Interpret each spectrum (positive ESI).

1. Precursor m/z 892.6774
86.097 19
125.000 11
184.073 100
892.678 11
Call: Lipid: PC 44:5 (C52H94NO8P, [M+H]+). Retention time: 15.8 min.
Peak formulas, by exact mass: 892.678 = precursor | 184.073 = C5H15NO4P+ | 125.000 = C2H6O4P+ | 86.097 = C5H12N+

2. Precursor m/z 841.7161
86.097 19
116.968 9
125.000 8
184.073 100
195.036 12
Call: sphingomyelin; SM 44:2;O2; C49H97N2O6P; [M+H]+. Sum composition; the individual chains are not resolved. Retention time: 16.2 min.
Peak formulas, by exact mass: 184.073 = C5H15NO4P+ | 125.000 = C2H6O4P+ | 86.097 = C5H12N+

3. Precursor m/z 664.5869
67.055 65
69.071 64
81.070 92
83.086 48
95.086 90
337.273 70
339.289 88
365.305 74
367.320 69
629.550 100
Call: Composition C41H78NO5+; not identified further. Likely class: Glycerolipids. (p = 0.97). Retention time: 16.1 min.
Peak formulas, by exact mass: 629.550 = C41H73O4+ | 365.305 = C23H41O3+ | 95.086 = C7H11+ | 83.086 = C6H11+ | 81.070 = C6H9+ | 69.071 = C5H9+ | 67.055 = C5H7+

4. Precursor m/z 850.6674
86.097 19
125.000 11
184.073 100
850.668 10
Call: ether phosphatidylcholine; PC O-42:5; C50H92NO7P; [M+H]+. Retention time: 15.7 min.
Peak formulas, by exact mass: 850.668 = precursor | 184.073 = C5H15NO4P+ | 125.000 = C2H6O4P+ | 86.097 = C5H12N+

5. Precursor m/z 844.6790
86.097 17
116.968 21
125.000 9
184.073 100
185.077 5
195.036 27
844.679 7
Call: Lipid: PC 40:1 (C48H94NO8P, [M+H]+). Retention time: 16.3 min.
Peak formulas, by exact mass: 844.679 = precursor | 184.073 = C5H15NO4P+ | 125.000 = C2H6O4P+ | 86.097 = C5H12N+

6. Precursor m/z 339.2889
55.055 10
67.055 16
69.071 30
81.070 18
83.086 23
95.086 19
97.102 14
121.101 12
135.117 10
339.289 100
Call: Composition C21H39O3+; not identified further. Likely class: Glycerolipids. Possibly formed in the source. (p = 1.00). Retention time: 16.0 min.
Peak formulas, by exact mass: 339.289 = precursor | 135.117 = C10H15+ | 121.101 = C9H13+ | 97.102 = C7H13+ | 95.086 = C7H11+ | 83.086 = C6H11+ | 81.070 = C6H9+ | 69.071 = C5H9+ | 67.055 = C5H7+ | 55.055 = C4H7+

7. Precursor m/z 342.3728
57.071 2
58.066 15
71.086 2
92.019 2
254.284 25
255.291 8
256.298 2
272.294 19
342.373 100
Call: Composition C22H48NO+; not identified further. Likely class: Organonitrogen compounds. (p = 0.98). Retention time: 15.7 min.
Peak formulas, by exact mass: 342.373 = precursor | 254.284 = C17H36N+ | 71.086 = C5H11+ | 58.066 = C3H8N+ | 57.071 = C4H9+

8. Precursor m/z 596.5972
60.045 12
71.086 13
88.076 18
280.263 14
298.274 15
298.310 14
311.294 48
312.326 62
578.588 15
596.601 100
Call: C38H78NO3+; most likely C38H77NO3 as [M+H]+. No structure assigned. Likely class: Sphingolipids. (p = 0.96). Retention time: 16.3 min.
Peak formulas, by exact mass: 596.601 = precursor | 578.588 = C38H76NO2+ | 312.326 = C20H42NO+ | 298.274 = C18H36NO2+ | 88.076 = C4H10NO+ | 71.086 = C5H11+ | 60.045 = C2H6NO+

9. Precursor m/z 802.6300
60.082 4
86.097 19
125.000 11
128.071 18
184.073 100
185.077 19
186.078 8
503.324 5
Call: [M+H]+ of PC 37:1, C45H88NO8P (rule-based lipid annotation). Retention time: 15.6 min.
Peak formulas, by exact mass: 184.073 = C5H15NO4P+ | 128.071 = C6H10NO2+ | 125.000 = C2H6O4P+ | 86.097 = C5H12N+ | 60.082 = C3H10N+

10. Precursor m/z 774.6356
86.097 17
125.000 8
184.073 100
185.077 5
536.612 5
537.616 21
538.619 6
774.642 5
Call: Lipid: PC O-36:1 (C44H88NO7P, [M+H]+). Retention time: 15.8 min.
Peak formulas, by exact mass: 774.642 = precursor | 184.073 = C5H15NO4P+ | 125.000 = C2H6O4P+ | 86.097 = C5H12N+

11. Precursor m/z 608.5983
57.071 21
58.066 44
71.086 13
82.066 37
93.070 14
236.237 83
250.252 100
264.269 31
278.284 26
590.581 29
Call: [M+H]+ of Cer 39:1;O2, C39H77NO3 (rule-based lipid annotation). Retention time: 16.3 min.
Peak formulas, by exact mass: 264.269 = C18H34N+ | 236.237 = C16H30N+ | 93.070 = C7H9+ | 82.066 = C5H8N+ | 71.086 = C5H11+ | 58.066 = C3H8N+ | 57.071 = C4H9+

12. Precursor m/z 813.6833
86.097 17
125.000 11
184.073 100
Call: [M+H]+ of SM 42:2;O2, C47H93N2O6P (rule-based lipid annotation). Retention time: 15.9 min.
Peak formulas, by exact mass: 184.073 = C5H15NO4P+ | 125.000 = C2H6O4P+ | 86.097 = C5H12N+

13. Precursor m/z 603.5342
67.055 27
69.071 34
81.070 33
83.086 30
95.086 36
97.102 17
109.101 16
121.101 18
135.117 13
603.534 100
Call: Composition C39H71O4+; not identified further. Likely class: Glycerolipids. (p = 1.00). Retention time: 16.0 min.
Peak formulas, by exact mass: 603.534 = precursor | 135.117 = C10H15+ | 121.101 = C9H13+ | 109.101 = C8H13+ | 97.102 = C7H13+ | 95.086 = C7H11+ | 83.086 = C6H11+ | 81.070 = C6H9+ | 69.071 = C5H9+ | 67.055 = C5H7+

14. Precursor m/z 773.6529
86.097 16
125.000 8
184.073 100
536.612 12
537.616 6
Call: Level 3: SM 39:1;O2 | C44H89N2O6P | [M+H]+. Only the total of carbons and double bonds is known. Retention time: 15.9 min.
Peak formulas, by exact mass: 536.612 = C37H78N+ | 184.073 = C5H15NO4P+ | 125.000 = C2H6O4P+ | 86.097 = C5H12N+

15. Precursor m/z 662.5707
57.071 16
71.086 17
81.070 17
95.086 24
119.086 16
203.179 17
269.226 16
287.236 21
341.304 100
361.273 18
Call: Level 3: DG 18:0_20:4 | C41H72O5 | [M+NH4]+. Double-bond positions are not determined. Retention time: 15.9 min.
Peak formulas, by exact mass: 203.179 = C15H23+ | 119.086 = C9H11+ | 95.086 = C7H11+ | 81.070 = C6H9+ | 71.086 = C5H11+ | 57.071 = C4H9+

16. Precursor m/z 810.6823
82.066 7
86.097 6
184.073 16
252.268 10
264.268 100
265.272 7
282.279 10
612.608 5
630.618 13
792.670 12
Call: Head-group and chain ions give hexosylceramide: HexCer 18:1;O2/24:1, C48H91NO8, [M+H]+. Double-bond positions are not determined. Retention time: 16.0 min.
Peak formulas, by exact mass: 612.608 = C42H78NO+ | 82.066 = C5H8N+

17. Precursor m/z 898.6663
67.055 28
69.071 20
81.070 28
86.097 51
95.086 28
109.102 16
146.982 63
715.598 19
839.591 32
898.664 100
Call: Lipid PC O-44:6 (C52H94NO7P, [M+Na]+); chains and positions are not fixed. This ion alone may not settle the call. (p = 0.90). Retention time: 15.7 min.
Peak formulas, by exact mass: 898.664 = precursor | 146.982 = C2H5NaO4P+ | 109.102 = C8H13+ | 95.086 = C7H11+ | 86.097 = C5H12N+ | 81.070 = C6H9+ | 69.071 = C5H9+ | 67.055 = C5H7+

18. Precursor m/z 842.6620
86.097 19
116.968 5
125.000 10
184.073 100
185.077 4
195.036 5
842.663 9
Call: phosphatidylcholine; PC 40:2; C48H92NO8P; [M+H]+. Only the total of carbons and double bonds is known. Retention time: 16.0 min.
Peak formulas, by exact mass: 842.663 = precursor | 184.073 = C5H15NO4P+ | 125.000 = C2H6O4P+ | 86.097 = C5H12N+

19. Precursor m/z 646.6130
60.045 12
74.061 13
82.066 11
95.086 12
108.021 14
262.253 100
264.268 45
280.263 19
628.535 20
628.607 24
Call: Level 3: Cer 42:3;O2 | C42H79NO3 | [M+H]+. Sum composition; the individual chains are not resolved. Retention time: 16.2 min.
Peak formulas, by exact mass: 280.263 = C18H34NO+ | 264.268 = C18H34N+ | 108.021 = C6H4O2+• | 95.086 = C7H11+ | 82.066 = C5H8N+ | 74.061 = C3H8NO+ | 60.045 = C2H6NO+

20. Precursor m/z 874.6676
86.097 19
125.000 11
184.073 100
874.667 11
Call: [M+H]+ of PC O-44:7, C52H92NO7P (rule-based lipid annotation). Only the total of carbons and double bonds is known. Retention time: 15.7 min.
Peak formulas, by exact mass: 874.667 = precursor | 184.073 = C5H15NO4P+ | 125.000 = C2H6O4P+ | 86.097 = C5H12N+

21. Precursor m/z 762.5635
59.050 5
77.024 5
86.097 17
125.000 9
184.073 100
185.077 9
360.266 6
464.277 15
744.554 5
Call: Composition C41H81NO9P+; not identified further. Likely class: Glycerophospholipids. (p = 0.96). Retention time: 15.7 min.
Peak formulas, by exact mass: 744.554 = C41H79NO8P+ | 464.277 = C22H43NO7P+ | 360.266 = C19H39NO3P+ | 184.073 = C5H15NO4P+ | 125.000 = C2H6O4P+ | 86.097 = C5H12N+ | 77.024 = C2H5O3+ | 59.050 = C3H7O+

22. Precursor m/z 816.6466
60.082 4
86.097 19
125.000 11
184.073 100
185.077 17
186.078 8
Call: phosphatidylcholine; PC 38:1; C46H90NO8P; [M+H]+. Retention time: 15.8 min.
Peak formulas, by exact mass: 184.073 = C5H15NO4P+ | 125.000 = C2H6O4P+ | 86.097 = C5H12N+ | 60.082 = C3H10N+

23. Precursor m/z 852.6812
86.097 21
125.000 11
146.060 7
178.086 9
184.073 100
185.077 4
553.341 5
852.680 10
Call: Lipid: PC O-42:4 (C50H94NO7P, [M+H]+). Only the total of carbons and double bonds is known. Retention time: 16.0 min.
Peak formulas, by exact mass: 852.680 = precursor | 184.073 = C5H15NO4P+ | 178.086 = C10H12NO2+ | 146.060 = C9H8NO+ | 125.000 = C2H6O4P+ | 86.097 = C5H12N+

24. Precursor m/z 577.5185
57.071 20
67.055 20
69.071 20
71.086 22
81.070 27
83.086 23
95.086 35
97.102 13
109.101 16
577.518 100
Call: Composition C37H69O4+; not identified further. Likely class: Glycerolipids. (p = 1.00). Retention time: 15.9 min.
Peak formulas, by exact mass: 577.518 = precursor | 109.101 = C8H13+ | 97.102 = C7H13+ | 95.086 = C7H11+ | 83.086 = C6H11+ | 81.070 = C6H9+ | 71.086 = C5H11+ | 69.071 = C5H9+ | 67.055 = C5H7+ | 57.071 = C4H9+

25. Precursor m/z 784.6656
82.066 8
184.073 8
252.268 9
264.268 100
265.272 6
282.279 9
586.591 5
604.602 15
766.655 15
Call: Lipid: HexCer 18:1;O2/22:0 (C46H89NO8, [M+H]+). Retention time: 16.1 min.
Peak formulas, by exact mass: 766.655 = C46H88NO7+ | 604.602 = C40H78NO2+ | 282.279 = C18H36NO+ | 82.066 = C5H8N+

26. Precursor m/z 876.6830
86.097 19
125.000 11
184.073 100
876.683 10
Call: Level 3: PC O-44:6 | C52H94NO7P | [M+H]+. Sum composition; the individual chains are not resolved. Retention time: 16.1 min.
Peak formulas, by exact mass: 876.683 = precursor | 184.073 = C5H15NO4P+ | 125.000 = C2H6O4P+ | 86.097 = C5H12N+

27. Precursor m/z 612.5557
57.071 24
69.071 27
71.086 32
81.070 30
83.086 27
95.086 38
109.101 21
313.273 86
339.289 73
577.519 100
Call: Level 3: DG 16:0_18:1 | C37H70O5 | [M+NH4]+. Retention time: 15.9 min.
Peak formulas, by exact mass: 577.519 = C37H69O4+ | 339.289 = C21H39O3+ | 313.273 = C19H37O3+ | 109.101 = C8H13+ | 95.086 = C7H11+ | 83.086 = C6H11+ | 81.070 = C6H9+ | 71.086 = C5H11+ | 69.071 = C5H9+ | 57.071 = C4H9+

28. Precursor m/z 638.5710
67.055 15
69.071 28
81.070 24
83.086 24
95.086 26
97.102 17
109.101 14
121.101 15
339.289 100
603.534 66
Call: diacylglycerol; DG 18:1_18:1; C39H72O5; [M+NH4]+. Retention time: 15.9 min.
Peak formulas, by exact mass: 603.534 = C39H71O4+ | 121.101 = C9H13+ | 109.101 = C8H13+ | 97.102 = C7H13+ | 95.086 = C7H11+ | 83.086 = C6H11+ | 81.070 = C6H9+ | 69.071 = C5H9+ | 67.055 = C5H7+

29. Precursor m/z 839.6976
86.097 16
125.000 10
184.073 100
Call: Level 3: SM 44:3;O2 | C49H95N2O6P | [M+H]+. Retention time: 15.9 min.
Peak formulas, by exact mass: 184.073 = C5H15NO4P+ | 125.000 = C2H6O4P+ | 86.097 = C5H12N+

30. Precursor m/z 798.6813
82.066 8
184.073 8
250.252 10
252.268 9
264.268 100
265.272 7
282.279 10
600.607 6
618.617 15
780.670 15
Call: Head-group and chain ions give hexosylceramide: HexCer 18:1;O2/23:0, C47H91NO8, [M+H]+. Double-bond positions are not determined. Retention time: 16.3 min.
Peak formulas, by exact mass: 600.607 = C41H78NO+ | 82.066 = C5H8N+

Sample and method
Organism or sample type: Homo sapiens
MS platform: Q-Exactive MS
Study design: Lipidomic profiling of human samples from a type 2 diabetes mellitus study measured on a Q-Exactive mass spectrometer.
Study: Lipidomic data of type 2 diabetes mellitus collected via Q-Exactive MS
Keywords: metabolomics
Accession: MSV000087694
